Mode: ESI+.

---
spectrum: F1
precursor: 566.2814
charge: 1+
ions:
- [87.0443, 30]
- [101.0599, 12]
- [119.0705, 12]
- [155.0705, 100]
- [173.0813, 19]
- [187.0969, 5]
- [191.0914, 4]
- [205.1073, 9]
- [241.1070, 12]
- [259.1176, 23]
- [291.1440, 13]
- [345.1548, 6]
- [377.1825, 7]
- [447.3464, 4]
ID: Ion C25H44NO13+, likely [M+NH4]+ of C25H40O13; structure open. Confidence 0.99. tR 558 s.
Chance of each structure for C25H40O13 [M+NH4]+: COC(=O)CC(C)OC(=O)CC(C)OC(=O)CC(C)OC(=O)CC(C)OC(=O)CC(C)OC(=O)CC(C)O (in silico): 16%; none of these: 84%
Annotated peaks: 345.1548 C16H25O8+; 291.1440 C13H23O7+; 259.1176 C12H19O6+; 241.1070 C12H17O5+; 205.1073 C9H17O5+; 187.0969 C9H15O4+; 173.0813 C8H13O4+; 155.0705 C8H11O3+; 119.0705 C5H11O3+; 101.0599 C5H9O2+; 87.0443 C4H7O2+

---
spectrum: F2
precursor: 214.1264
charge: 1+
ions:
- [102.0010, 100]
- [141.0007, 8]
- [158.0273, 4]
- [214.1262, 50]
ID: C11H19NOS, seen as [M+H]+; assigned to Octhilinone, CCCCCCCCn1sccc1=O. Confidence 0.97. tR 565 s.
Chance of each structure for C11H19NOS [M+H]+: Octhilinone, CCCCCCCCn1sccc1=O: 97%; none of these: 3%
Annotated peaks: 214.1262 C11H20NOS+ (precursor); 102.0010 C3H4NOS+

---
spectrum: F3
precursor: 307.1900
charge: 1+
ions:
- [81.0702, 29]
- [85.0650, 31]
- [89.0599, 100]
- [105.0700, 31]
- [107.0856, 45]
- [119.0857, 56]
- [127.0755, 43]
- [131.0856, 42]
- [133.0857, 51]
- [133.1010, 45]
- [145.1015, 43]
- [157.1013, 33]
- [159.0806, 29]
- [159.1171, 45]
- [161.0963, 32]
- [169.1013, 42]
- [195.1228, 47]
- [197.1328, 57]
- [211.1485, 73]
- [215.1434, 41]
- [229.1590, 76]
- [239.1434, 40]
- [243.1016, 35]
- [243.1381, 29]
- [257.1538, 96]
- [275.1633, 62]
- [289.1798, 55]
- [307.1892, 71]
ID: Composition C18H27O4+; not identified further. Confidence 0.99. tR 573 s.
Annotated peaks: 307.1892 C18H27O4+ (precursor); 289.1798 C18H25O3+; 257.1538 C17H21O2+; 243.1381 C16H19O2+; 239.1434 C17H19O+; 229.1590 C16H21O+; 215.1434 C15H19O+; 211.1485 C16H19+; 197.1328 C15H17+; 161.0963 C11H13O+; 159.1171 C12H15+; 159.0806 C11H11O+; 157.1013 C12H13+; 145.1015 C11H13+; 133.1010 C10H13+; 131.0856 C10H11+; 127.0755 C7H11O2+; 119.0857 C9H11+; 107.0856 C8H11+; 105.0700 C8H9+; 85.0650 C5H9O+; 81.0702 C6H9+

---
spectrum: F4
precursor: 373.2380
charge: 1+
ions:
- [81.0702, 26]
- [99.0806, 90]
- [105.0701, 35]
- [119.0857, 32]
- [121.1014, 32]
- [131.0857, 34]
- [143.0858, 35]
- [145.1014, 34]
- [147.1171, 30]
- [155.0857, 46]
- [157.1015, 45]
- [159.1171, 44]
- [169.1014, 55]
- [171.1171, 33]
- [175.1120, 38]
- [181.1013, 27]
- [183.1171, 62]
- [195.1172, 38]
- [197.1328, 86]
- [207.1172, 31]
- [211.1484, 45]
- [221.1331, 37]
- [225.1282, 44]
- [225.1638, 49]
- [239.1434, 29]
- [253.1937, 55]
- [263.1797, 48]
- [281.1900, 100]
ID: Composition C23H33O4+; not identified further. Confidence 0.96. tR 573 s.
Annotated peaks: 281.1900 C20H25O+; 263.1797 C20H23+; 239.1434 C17H19O+; 225.1638 C17H21+; 225.1282 C16H17O+; 211.1484 C16H19+; 197.1328 C15H17+; 195.1172 C15H15+; 183.1171 C14H15+; 181.1013 C14H13+; 175.1120 C12H15O+; 171.1171 C13H15+; 169.1014 C13H13+; 159.1171 C12H15+; 157.1015 C12H13+; 155.0857 C12H11+; 147.1171 C11H15+; 145.1014 C11H13+; 143.0858 C11H11+; 131.0857 C10H11+; 121.1014 C9H13+; 119.0857 C9H11+; 105.0701 C8H9+; 99.0806 C6H11O+; 81.0702 C6H9+

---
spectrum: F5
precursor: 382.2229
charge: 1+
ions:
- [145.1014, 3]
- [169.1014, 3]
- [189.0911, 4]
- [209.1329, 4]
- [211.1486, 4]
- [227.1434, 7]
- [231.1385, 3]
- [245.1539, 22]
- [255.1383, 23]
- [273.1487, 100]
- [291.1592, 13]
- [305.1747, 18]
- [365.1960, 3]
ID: Ion C20H32NO6+, likely [M+NH4]+ of C20H28O6; structure open. Confidence 0.97. tR 574 s.
Annotated peaks: 305.1747 C18H25O4+; 291.1592 C17H23O4+; 273.1487 C17H21O3+; 255.1383 C17H19O2+; 245.1539 C16H21O2+; 209.1329 C16H17+

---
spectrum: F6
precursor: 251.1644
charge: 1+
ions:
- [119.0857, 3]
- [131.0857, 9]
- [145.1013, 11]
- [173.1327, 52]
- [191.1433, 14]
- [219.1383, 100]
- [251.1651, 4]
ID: Ion C15H23O3+, likely [M+H]+ of C15H22O3; structure open. Confidence 0.96. tR 575 s.
Chance of each structure for C15H22O3 [M+H]+: C=C1C2CCC(C)(C)C1CCC(=O)C2C(=O)OC: 6%; 3-(2-adamantyl)-2-(methoxymethyl)prop-2-enoic acid, COCC(=CC1C2CC3CC(C2)CC1C3)C(=O)O: 4%; none of these: 90%
Annotated peaks: 251.1651 C15H23O3+ (precursor); 219.1383 C14H19O2+; 191.1433 C13H19O+; 173.1327 C13H17+; 145.1013 C11H13+; 131.0857 C10H11+

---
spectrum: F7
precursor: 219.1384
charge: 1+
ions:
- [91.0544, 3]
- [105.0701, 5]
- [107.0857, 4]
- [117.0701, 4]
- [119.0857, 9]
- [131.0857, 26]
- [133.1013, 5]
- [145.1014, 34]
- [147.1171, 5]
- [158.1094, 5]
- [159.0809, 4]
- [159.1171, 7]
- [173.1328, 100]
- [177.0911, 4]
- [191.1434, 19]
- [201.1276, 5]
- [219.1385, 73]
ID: Composition C14H19O2+; not identified further. Confidence 1.00. Possibly an in-source product of F6. tR 575 s.
Annotated peaks: 219.1385 C14H19O2+ (precursor); 201.1276 C14H17O+; 191.1434 C13H19O+; 173.1328 C13H17+; 159.1171 C12H15+; 159.0809 C11H11O+; 147.1171 C11H15+; 145.1014 C11H13+; 133.1013 C10H13+; 131.0857 C10H11+; 119.0857 C9H11+; 107.0857 C8H11+; 105.0701 C8H9+

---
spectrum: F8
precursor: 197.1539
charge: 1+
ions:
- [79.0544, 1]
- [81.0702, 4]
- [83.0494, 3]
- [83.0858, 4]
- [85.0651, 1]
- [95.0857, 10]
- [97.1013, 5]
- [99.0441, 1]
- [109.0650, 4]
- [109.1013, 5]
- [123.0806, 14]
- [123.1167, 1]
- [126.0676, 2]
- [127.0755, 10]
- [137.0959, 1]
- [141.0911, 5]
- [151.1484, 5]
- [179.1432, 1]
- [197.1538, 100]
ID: Ion C12H21O2+, likely [M+H]+ of C12H20O2; structure open. Confidence 0.99. tR 576 s.
Chance of each structure for C12H20O2 [M+H]+: 3,4,5-Trimethyl-5-pentyl-5H-furan-2-one, CCCCCC1(C)OC(=O)C(C)=C1C: 9%; 2-hexyl-2,5-dimethylfuran-3-one, CCCCCCC1(C)OC(C)=CC1=O: 4%; 4-hexyl-5,5-dimethylfuran-2-one, CCCCCCC1=CC(=O)OC1(C)C: 3%; none of these: 84%
Annotated peaks: 197.1538 C12H21O2+ (precursor); 179.1432 C12H19O+; 151.1484 C11H19+; 141.0911 C8H13O2+; 137.0959 C9H13O+; 127.0755 C7H11O2+; 123.0806 C8H11O+; 109.1013 C8H13+; 109.0650 C7H9O+; 97.1013 C7H13+; 95.0857 C7H11+; 85.0651 C5H9O+; 83.0858 C6H11+; 83.0494 C5H7O+; 81.0702 C6H9+; 79.0544 C6H7+

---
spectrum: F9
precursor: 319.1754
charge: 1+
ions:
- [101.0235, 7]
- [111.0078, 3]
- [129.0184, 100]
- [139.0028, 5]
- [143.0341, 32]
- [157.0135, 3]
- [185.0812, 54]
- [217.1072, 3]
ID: Ion C15H27O7+, likely [M+H]+ of C15H26O7; structure open. Class: Carboxylic acids and derivatives. Confidence 1.00. tR 586 s.
Chance of each structure for C15H26O7 [M+H]+: CCCCOC(=O)CC(O)(CC(=O)OCCCC)C(=O)OC (in silico): 12%; CCCCOC(=O)CC(O)(CC(=O)OC)C(=O)OCCCC (in silico): 7%; CCCCOC(CC(=O)OC)(CC(=O)OCCC)C(=O)OC: 3%; none of these: 78%
Annotated peaks: 185.0812 C9H13O4+; 143.0341 C6H7O4+; 129.0184 C5H5O4+; 101.0235 C4H5O3+

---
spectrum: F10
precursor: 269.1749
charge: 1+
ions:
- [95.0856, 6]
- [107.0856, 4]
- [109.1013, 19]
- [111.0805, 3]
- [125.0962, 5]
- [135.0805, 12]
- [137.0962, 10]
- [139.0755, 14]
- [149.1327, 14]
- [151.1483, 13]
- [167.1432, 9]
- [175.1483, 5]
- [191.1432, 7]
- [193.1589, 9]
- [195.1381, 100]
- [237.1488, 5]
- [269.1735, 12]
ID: Composition C15H25O4+; not identified further. Confidence 1.00. tR 588 s.
Annotated peaks: 269.1735 C15H25O4+ (precursor); 237.1488 C14H21O3+; 195.1381 C12H19O2+; 193.1589 C13H21O+; 191.1432 C13H19O+; 175.1483 C13H19+; 167.1432 C11H19O+; 151.1483 C11H19+; 149.1327 C11H17+; 139.0755 C8H11O2+; 137.0962 C9H13O+; 135.0805 C9H11O+; 125.0962 C8H13O+; 109.1013 C8H13+; 107.0856 C8H11+; 95.0856 C7H11+

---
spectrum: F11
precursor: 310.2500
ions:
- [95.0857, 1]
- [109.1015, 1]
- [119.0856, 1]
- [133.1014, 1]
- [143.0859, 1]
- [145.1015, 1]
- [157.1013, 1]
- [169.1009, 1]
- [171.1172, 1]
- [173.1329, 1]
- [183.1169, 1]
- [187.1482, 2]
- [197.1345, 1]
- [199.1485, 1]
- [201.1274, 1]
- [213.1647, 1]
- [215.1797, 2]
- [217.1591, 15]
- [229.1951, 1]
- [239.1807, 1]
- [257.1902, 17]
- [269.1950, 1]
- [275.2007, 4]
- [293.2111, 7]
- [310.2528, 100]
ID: Not annotated. tR 598 s.

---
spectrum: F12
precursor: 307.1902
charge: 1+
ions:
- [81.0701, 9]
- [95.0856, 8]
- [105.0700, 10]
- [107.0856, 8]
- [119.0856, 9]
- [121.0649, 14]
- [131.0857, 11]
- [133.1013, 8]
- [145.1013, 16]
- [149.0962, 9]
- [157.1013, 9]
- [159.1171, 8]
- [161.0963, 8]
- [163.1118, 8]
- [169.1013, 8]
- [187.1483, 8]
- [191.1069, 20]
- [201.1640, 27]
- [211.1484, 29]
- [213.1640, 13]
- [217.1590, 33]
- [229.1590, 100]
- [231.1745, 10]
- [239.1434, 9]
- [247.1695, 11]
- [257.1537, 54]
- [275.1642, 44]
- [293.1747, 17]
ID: Composition C18H27O4+; not identified further. Confidence 0.99. tR 600 s.
Annotated peaks: 293.1747 C17H25O4+; 275.1642 C17H23O3+; 257.1537 C17H21O2+; 247.1695 C16H23O2+; 239.1434 C17H19O+; 231.1745 C16H23O+; 229.1590 C16H21O+; 217.1590 C15H21O+; 213.1640 C16H21+; 211.1484 C16H19+; 201.1640 C15H21+; 191.1069 C12H15O2+; 187.1483 C14H19+; 163.1118 C11H15O+; 161.0963 C11H13O+; 159.1171 C12H15+; 157.1013 C12H13+; 149.0962 C10H13O+; 145.1013 C11H13+; 133.1013 C10H13+; 131.0857 C10H11+; 121.0649 C8H9O+; 119.0856 C9H11+; 107.0856 C8H11+; 105.0700 C8H9+; 95.0856 C7H11+; 81.0701 C6H9+

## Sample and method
Source given for the study: environmental samples
Instrument: Q Exactive
Study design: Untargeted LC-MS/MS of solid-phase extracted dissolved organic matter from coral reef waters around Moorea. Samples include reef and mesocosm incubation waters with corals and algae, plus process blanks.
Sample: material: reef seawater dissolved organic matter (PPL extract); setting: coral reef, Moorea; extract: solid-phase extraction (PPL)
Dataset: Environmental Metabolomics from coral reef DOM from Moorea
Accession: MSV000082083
